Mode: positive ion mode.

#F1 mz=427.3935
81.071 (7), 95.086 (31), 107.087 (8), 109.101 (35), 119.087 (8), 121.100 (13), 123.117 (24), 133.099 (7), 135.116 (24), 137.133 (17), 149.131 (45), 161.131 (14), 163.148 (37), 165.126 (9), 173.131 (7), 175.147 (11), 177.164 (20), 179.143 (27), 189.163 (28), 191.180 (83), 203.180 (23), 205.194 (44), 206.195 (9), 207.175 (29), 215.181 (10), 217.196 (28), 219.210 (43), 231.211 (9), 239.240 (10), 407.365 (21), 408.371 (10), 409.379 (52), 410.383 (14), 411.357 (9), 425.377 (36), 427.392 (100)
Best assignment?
Composition C30H51O+; not identified further. Confidence 1.00. tR 16.0 min.
Peaks: 81.071 = C6H9+; 95.086 = C7H11+; 107.087 = C8H11+; 109.101 = C8H13+; 119.087 = C9H11+; 133.099 = C10H13+; 161.131 = C12H17+; 165.126 = C11H17O+; 173.131 = C13H17+; 175.147 = C13H19+; 179.143 = C12H19O+; 205.194 = C15H25+; 207.175 = C14H23O+; 215.181 = C16H23+; 217.196 = C16H25+; 219.210 = C16H27+; 231.211 = C17H27+ loss of C13H24O; 409.379 = C30H49+ loss of H2O; 411.357 = C29H47O+ loss of CH4; 427.392 = precursor

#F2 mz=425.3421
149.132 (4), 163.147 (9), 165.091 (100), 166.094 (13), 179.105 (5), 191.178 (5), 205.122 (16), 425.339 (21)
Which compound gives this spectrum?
Composition C29H45O2+; not identified further. Confidence 0.99. tR 14.6 min.
Peaks: 165.091 = C10H13O2+; 179.105 = C11H15O2+; 205.122 = C13H17O2+; 425.339 = precursor

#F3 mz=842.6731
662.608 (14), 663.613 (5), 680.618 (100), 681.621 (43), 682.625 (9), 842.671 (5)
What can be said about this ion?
Composition C48H92NO10+; not identified further. Confidence 0.96. tR 17.6 min.
Peaks: 662.608 = C42H80NO4+ loss of C6H12O6; 680.618 = C42H82NO5+ loss of C6H10O5; 842.671 = precursor

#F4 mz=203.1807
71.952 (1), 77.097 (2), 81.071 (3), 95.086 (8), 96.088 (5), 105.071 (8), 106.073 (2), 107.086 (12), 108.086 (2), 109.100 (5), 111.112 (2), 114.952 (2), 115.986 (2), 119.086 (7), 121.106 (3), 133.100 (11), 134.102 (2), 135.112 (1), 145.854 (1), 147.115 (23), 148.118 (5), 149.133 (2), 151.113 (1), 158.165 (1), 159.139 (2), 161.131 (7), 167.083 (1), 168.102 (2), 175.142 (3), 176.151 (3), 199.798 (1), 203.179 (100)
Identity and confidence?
Composition C15H23+; not identified further. Confidence 1.00. tR 16.7 min.
Peaks: 81.071 = C6H9+ loss of C9H14; 95.086 = C7H11+ loss of C8H12; 105.071 = C8H9+ loss of C7H14; 107.086 = C8H11+ loss of C7H12; 109.100 = C8H13+ loss of C7H10; 119.086 = C9H11+ loss of C6H12; 133.100 = C10H13+ loss of C5H10; 147.115 = C11H15+ loss of C4H8; 161.131 = C12H17+ loss of C3H6

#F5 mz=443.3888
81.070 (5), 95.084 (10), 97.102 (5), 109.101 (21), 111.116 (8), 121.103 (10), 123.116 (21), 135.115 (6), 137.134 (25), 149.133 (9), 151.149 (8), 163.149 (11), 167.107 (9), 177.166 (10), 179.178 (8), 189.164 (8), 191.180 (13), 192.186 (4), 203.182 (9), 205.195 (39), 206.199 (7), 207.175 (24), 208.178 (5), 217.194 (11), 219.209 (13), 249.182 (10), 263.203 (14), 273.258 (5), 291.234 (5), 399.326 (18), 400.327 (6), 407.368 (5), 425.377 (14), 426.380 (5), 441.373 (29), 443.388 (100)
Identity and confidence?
Likely formula C30H50O2 ([M+H]+, ion C30H51O2+). Confidence 0.97. tR 15.6 min.
Peaks: 81.070 = C6H9+; 95.084 = C7H11+; 97.102 = C7H13+; 109.101 = C8H13+; 111.116 = C8H15+; 151.149 = C11H19+; 167.107 = C10H15O2+; 179.178 = C13H23+; 205.195 = C15H25+; 207.175 = C14H23O+; 217.194 = C16H25+; 219.209 = C16H27+; 249.182 = C16H25O2+ loss of C14H26; 263.203 = C17H27O2+ loss of C13H24; 273.258 = C20H33+ loss of C10H18O2; 291.234 = C19H31O2+ loss of C11H20; 399.326 = C27H43O2+ loss of C3H8; 407.368 = C30H47+ loss of 2 H2O; 425.377 = C30H49O+ loss of H2O; 443.388 = precursor

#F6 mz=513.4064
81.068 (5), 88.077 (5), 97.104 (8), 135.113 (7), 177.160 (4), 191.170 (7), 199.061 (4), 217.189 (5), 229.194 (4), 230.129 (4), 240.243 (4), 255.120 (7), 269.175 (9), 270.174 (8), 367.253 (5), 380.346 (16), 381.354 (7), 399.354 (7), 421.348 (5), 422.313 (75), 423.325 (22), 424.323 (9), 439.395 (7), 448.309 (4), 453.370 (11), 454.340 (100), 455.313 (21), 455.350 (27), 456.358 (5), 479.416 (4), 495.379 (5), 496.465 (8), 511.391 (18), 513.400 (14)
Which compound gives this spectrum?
Not annotated. tR 15.3 min.

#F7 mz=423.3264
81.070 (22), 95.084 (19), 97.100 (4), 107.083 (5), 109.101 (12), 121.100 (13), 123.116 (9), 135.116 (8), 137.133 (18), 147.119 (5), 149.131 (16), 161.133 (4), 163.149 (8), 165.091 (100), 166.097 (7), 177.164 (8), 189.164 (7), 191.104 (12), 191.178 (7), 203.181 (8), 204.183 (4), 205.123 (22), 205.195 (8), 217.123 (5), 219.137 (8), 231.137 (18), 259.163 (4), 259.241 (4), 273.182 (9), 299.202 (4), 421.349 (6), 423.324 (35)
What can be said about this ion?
Composition C29H43O2+; not identified further. Confidence 1.00. tR 15.1 min.
Peaks: 81.070 = C6H9+; 95.084 = C7H11+; 97.100 = C7H13+; 109.101 = C8H13+; 161.133 = C12H17+; 165.091 = C10H13O2+; 205.123 = C13H17O2+; 205.195 = C15H25+; 217.123 = C14H17O2+; 219.137 = C14H19O2+; 231.137 = C15H19O2+ loss of C14H24; 259.241 = C19H31+ loss of C10H12O2; 273.182 = C18H25O2+ loss of C11H18; 299.202 = C20H27O2+ loss of C9H16; 423.324 = precursor
Chance of each structure: Vatiquinone, CC(C)=CCCC(C)=CCCC(C)=CCCC(C)(O)CCC1=C(C)C(=O)C(C)=C(C)C1=O as [M+H-H2O]+ 0.30; CC(C)=CCCC(C)=CC=CC(C)=CCCC1(C)CCc2c(C)c(O)c(C)c(C)c2O1 as [M+H]+ 0.10; none of these 0.60

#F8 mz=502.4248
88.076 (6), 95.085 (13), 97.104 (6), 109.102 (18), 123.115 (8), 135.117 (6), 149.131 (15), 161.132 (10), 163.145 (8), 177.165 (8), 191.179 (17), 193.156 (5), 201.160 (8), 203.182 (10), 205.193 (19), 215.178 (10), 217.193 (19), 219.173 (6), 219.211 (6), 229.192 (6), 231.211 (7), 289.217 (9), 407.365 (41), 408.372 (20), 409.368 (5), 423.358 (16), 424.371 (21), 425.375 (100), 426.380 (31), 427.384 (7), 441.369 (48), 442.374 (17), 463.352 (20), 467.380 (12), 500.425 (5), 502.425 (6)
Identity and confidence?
Likely formula C32H52O3 ([M+NH4]+, ion C32H56NO3+). Confidence 0.89. tR 14.7 min.
Peaks: 95.085 = C7H11+; 109.102 = C8H13+; 161.132 = C12H17+; 205.193 = C15H25+; 215.178 = C16H23+; 217.193 = C16H25+; 219.173 = C15H23O+; 219.211 = C16H27+; 229.192 = C17H25+; 231.211 = C17H27+; 289.217 = C19H29O2+; 407.365 = C30H47+ loss of C2H9NO3; 423.358 = C30H47O+ loss of C2H9NO2; 425.375 = C30H49O+ loss of C2H7NO2; 441.369 = C30H49O2+ loss of C2H7NO; 502.425 = precursor

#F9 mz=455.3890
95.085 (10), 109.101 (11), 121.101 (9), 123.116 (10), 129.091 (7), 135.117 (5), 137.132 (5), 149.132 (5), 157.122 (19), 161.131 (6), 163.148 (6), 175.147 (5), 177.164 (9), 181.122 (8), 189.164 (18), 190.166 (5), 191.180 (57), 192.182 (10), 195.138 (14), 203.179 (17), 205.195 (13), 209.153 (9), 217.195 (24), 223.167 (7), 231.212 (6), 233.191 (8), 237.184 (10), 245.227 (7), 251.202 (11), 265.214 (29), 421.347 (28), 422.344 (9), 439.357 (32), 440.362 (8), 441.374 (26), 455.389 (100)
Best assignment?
Composition C31H51O2+; not identified further. Confidence 0.99. tR 15.2 min.
Peaks: 95.085 = C7H11+; 109.101 = C8H13+; 129.091 = C7H13O2+; 157.122 = C9H17O2+; 161.131 = C12H17+; 175.147 = C13H19+; 181.122 = C11H17O2+; 195.138 = C12H19O2+; 205.195 = C15H25+; 209.153 = C13H21O2+; 217.195 = C16H25+; 223.167 = C14H23O2+; 231.212 = C17H27+; 233.191 = C16H25O+; 237.184 = C15H25O2+; 245.227 = C18H29+; 251.202 = C16H27O2+; 265.214 = C17H29O2+ loss of C14H22; 421.347 = C30H45O+ loss of CH6O; 439.357 = C30H47O2+ loss of CH4; 441.374 = C30H49O2+ loss of CH2; 455.389 = precursor

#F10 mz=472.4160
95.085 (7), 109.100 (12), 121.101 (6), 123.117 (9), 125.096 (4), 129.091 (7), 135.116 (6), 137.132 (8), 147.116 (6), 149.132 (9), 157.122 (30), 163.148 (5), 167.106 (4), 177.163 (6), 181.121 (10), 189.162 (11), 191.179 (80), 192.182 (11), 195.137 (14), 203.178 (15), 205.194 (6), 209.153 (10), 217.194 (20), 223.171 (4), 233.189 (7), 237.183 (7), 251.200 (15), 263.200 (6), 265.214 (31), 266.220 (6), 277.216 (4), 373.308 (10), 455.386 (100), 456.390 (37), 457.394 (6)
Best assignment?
Tentative composition C31H54NO2+. Confidence 0.52. tR 17.3 min.
Peaks: 95.085 = C7H11+; 109.100 = C8H13+; 125.096 = C8H13O+; 129.091 = C7H13O2+; 147.116 = C11H15+; 157.122 = C9H17O2+; 167.106 = C10H15O2+; 181.121 = C11H17O2+; 195.137 = C12H19O2+; 205.194 = C15H25+; 209.153 = C13H21O2+; 217.194 = C16H25+; 223.171 = C14H23O2+; 233.189 = C16H25O+; 237.183 = C15H25O2+; 251.200 = C16H27O2+; 263.200 = C17H27O2+; 265.214 = C17H29O2+; 277.216 = C18H29O2+ loss of C13H25N; 373.308 = C25H41O2+ loss of C6H13N; 455.386 = C31H51O2+ loss of NH3

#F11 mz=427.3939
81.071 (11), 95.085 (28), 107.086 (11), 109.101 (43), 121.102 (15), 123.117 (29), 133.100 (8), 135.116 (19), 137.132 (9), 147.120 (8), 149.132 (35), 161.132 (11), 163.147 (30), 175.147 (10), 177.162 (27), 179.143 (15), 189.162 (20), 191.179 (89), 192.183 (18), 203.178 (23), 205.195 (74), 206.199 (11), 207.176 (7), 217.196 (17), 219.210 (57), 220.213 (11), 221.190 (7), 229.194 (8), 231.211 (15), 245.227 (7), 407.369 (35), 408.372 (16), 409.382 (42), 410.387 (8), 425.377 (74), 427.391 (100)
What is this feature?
Likely formula C30H50O ([M+H]+, ion C30H51O+). Confidence 0.86. tR 17.5 min.
Peaks: 81.071 = C6H9+; 95.085 = C7H11+; 107.086 = C8H11+; 109.101 = C8H13+; 133.100 = C10H13+; 161.132 = C12H17+; 175.147 = C13H19+; 179.143 = C12H19O+; 205.195 = C15H25+; 207.176 = C14H23O+; 217.196 = C16H25+; 219.210 = C16H27+; 221.190 = C15H25O+; 229.194 = C17H25+ loss of C13H26O; 231.211 = C17H27+ loss of C13H24O; 245.227 = C18H29+ loss of C12H22O; 409.382 = C30H49+ loss of H2O; 427.391 = precursor

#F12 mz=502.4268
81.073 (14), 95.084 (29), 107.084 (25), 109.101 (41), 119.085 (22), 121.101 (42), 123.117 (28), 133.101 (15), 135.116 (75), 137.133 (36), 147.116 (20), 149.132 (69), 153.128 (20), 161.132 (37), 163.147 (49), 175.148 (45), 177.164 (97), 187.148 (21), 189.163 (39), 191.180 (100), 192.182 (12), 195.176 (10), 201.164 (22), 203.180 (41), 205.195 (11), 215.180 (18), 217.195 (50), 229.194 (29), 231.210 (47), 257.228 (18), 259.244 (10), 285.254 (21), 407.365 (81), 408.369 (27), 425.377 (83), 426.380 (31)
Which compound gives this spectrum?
Likely formula C32H52O3 ([M+NH4]+, ion C32H56NO3+). Confidence 0.95. tR 15.4 min.
Peaks: 95.084 = C7H11+; 107.084 = C8H11+; 109.101 = C8H13+; 119.085 = C9H11+; 133.101 = C10H13+; 147.116 = C11H15+; 153.128 = C10H17O+; 161.132 = C12H17+; 175.148 = C13H19+; 187.148 = C14H19+; 195.176 = C13H23O+; 201.164 = C15H21+; 205.195 = C15H25+; 215.180 = C16H23+; 217.195 = C16H25+; 229.194 = C17H25+; 231.210 = C17H27+; 257.228 = C19H29+; 259.244 = C19H31+; 285.254 = C21H33+; 407.365 = C30H47+ loss of C2H9NO3; 425.377 = C30H49O+ loss of C2H7NO2

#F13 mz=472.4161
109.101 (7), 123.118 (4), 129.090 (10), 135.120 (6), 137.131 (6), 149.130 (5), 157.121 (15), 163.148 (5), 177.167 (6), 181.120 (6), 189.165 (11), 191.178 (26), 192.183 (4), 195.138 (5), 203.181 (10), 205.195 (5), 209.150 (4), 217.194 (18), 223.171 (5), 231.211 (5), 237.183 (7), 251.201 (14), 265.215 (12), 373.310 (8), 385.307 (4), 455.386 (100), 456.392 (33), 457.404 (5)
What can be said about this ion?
Tentative composition C31H54NO2+. Confidence 0.52. tR 17.7 min.
Peaks: 109.101 = C8H13+; 129.090 = C7H13O2+; 157.121 = C9H17O2+; 181.120 = C11H17O2+; 195.138 = C12H19O2+; 205.195 = C15H25+; 217.194 = C16H25+; 223.171 = C14H23O2+; 231.211 = C17H27+; 237.183 = C15H25O2+; 251.201 = C16H27O2+; 265.215 = C17H29O2+; 373.310 = C25H41O2+ loss of C6H13N; 385.307 = C26H41O2+ loss of C5H13N; 455.386 = C31H51O2+ loss of NH3

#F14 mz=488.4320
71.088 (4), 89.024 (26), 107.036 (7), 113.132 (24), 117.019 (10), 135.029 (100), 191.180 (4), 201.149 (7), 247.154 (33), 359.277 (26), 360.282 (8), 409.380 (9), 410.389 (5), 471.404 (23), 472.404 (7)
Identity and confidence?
Likely formula C28H54O5 ([M+NH4]+, ion C28H58NO5+). Confidence 0.98. tR 17.4 min.
Peaks: 89.024 = C3H5O3+; 113.132 = C8H17+; 117.019 = C4H5O4+; 135.029 = C4H7O5+; 201.149 = C11H21O3+; 247.154 = C12H23O5+; 359.277 = C20H39O5+ loss of C8H19N; 471.404 = C28H55O5+ loss of NH3; 472.404 = C27H54NO5+ loss of CH4

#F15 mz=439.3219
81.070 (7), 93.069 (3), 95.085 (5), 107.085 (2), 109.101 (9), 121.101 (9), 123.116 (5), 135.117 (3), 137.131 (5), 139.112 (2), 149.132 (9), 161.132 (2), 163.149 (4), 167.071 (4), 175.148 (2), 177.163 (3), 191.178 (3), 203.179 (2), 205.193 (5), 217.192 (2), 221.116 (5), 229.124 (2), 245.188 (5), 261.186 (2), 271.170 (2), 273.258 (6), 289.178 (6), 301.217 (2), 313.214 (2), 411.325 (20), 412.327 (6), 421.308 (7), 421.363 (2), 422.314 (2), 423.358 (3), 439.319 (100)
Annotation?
Composition C29H43O3+; not identified further. Confidence 1.00. tR 15.5 min.
Peaks: 81.070 = C6H9+; 93.069 = C7H9+; 95.085 = C7H11+; 107.085 = C8H11+; 109.101 = C8H13+; 139.112 = C9H15O+; 161.132 = C12H17+; 167.071 = C9H11O3+; 175.148 = C13H19+; 205.193 = C15H25+; 217.192 = C16H25+; 221.116 = C13H17O3+; 229.124 = C15H17O2+; 245.188 = C17H25O+ loss of C12H18O2; 261.186 = C17H25O2+ loss of C12H18O; 271.170 = C18H23O2+ loss of C11H20O; 273.258 = C20H33+ loss of C9H10O3; 289.178 = C18H25O3+ loss of C11H18; 301.217 = C20H29O2+ loss of C9H14O; 313.214 = C21H29O2+ loss of C8H14O; 411.325 = C28H43O2+ loss of CO; 421.308 = C29H41O2+ loss of H2O; 439.319 = precursor
Chance of each structure for C29H42O3 [M+H]+: CC(C)=CCCC(C)=CCCC(C)=CCCC1(C)CCc2c(C=O)c(O)c(C)c(C)c2O1 0.17; CC(C)=CCCC(C)=CCCC(C)=CCCC1(C)CCc2c(C)c(OC=O)cc(C)c2O1 0.03; CC(C)=CCCC(C)=CCCC(C)=CCCC1(C)CCc2c(C)c(O)c(C=O)c(C)c2O1 0.03; none of these 0.77

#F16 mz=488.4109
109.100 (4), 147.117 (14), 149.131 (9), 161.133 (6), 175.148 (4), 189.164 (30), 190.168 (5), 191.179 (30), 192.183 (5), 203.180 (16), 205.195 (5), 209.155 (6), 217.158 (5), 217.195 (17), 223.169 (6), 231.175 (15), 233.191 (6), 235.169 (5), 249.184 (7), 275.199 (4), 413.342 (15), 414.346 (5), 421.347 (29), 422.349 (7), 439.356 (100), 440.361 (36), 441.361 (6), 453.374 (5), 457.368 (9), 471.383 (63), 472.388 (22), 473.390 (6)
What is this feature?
Likely formula C31H50O3 ([M+NH4]+, ion C31H54NO3+). Confidence 0.97. tR 15.0 min.
Peaks: 109.100 = C8H13+; 147.117 = C11H15+; 161.133 = C12H17+; 175.148 = C13H19+; 205.195 = C15H25+; 209.155 = C13H21O2+; 217.158 = C15H21O+; 217.195 = C16H25+; 223.169 = C14H23O2+; 231.175 = C16H23O+; 233.191 = C16H25O+; 235.169 = C15H23O2+; 249.184 = C16H25O2+; 275.199 = C18H27O2+; 413.342 = C28H45O2+ loss of C3H9NO; 421.347 = C30H45O+ loss of CH9NO2; 439.356 = C30H47O2+ loss of CH7NO; 453.374 = C31H49O2+ loss of H2O + NH3; 457.368 = C30H49O3+ loss of CH5N; 471.383 = C31H51O3+ loss of NH3

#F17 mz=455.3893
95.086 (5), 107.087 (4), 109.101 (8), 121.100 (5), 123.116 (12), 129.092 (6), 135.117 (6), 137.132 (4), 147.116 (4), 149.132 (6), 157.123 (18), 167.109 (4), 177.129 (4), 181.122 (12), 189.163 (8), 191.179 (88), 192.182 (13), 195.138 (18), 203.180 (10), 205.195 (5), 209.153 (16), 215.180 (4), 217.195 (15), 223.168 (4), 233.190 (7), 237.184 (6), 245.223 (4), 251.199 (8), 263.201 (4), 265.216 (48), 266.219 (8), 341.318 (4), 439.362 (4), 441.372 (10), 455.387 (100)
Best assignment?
Composition C31H51O2+; not identified further. Confidence 0.99. tR 14.7 min.
Peaks: 95.086 = C7H11+; 107.087 = C8H11+; 109.101 = C8H13+; 129.092 = C7H13O2+; 147.116 = C11H15+; 157.123 = C9H17O2+; 177.129 = C12H17O+; 181.122 = C11H17O2+; 195.138 = C12H19O2+; 205.195 = C15H25+; 209.153 = C13H21O2+; 215.180 = C16H23+; 217.195 = C16H25+; 223.168 = C14H23O2+; 233.190 = C16H25O+; 237.184 = C15H25O2+; 245.223 = C18H29+; 251.199 = C16H27O2+; 263.201 = C17H27O2+ loss of C14H24; 265.216 = C17H29O2+ loss of C14H22; 341.318 = C25H41+ loss of C6H10O2; 441.372 = C30H49O2+ loss of CH2; 455.387 = precursor

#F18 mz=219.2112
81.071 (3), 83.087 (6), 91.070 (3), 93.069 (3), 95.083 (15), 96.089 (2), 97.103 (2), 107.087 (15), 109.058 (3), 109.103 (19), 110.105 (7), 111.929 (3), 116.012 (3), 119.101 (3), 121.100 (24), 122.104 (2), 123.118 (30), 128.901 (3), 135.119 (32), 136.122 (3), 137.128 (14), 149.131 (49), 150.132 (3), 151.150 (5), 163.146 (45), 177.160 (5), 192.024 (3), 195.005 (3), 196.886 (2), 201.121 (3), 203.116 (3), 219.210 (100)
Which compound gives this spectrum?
Composition C16H27+; not identified further. Confidence 1.00. tR 16.8 min.
Peaks: 81.071 = C6H9+ loss of C10H18; 83.087 = C6H11+ loss of C10H16; 93.069 = C7H9+ loss of C9H18; 97.103 = C7H13+ loss of C9H14; 107.087 = C8H11+ loss of C8H16; 109.103 = C8H13+ loss of C8H14; 219.210 = precursor

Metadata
Species: Euphorbia platyclada
Instrument: Maxis II q-TOF
Preparation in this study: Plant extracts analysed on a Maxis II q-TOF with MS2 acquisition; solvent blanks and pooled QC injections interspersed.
Material: stem
Dataset: Various plant parts
Repository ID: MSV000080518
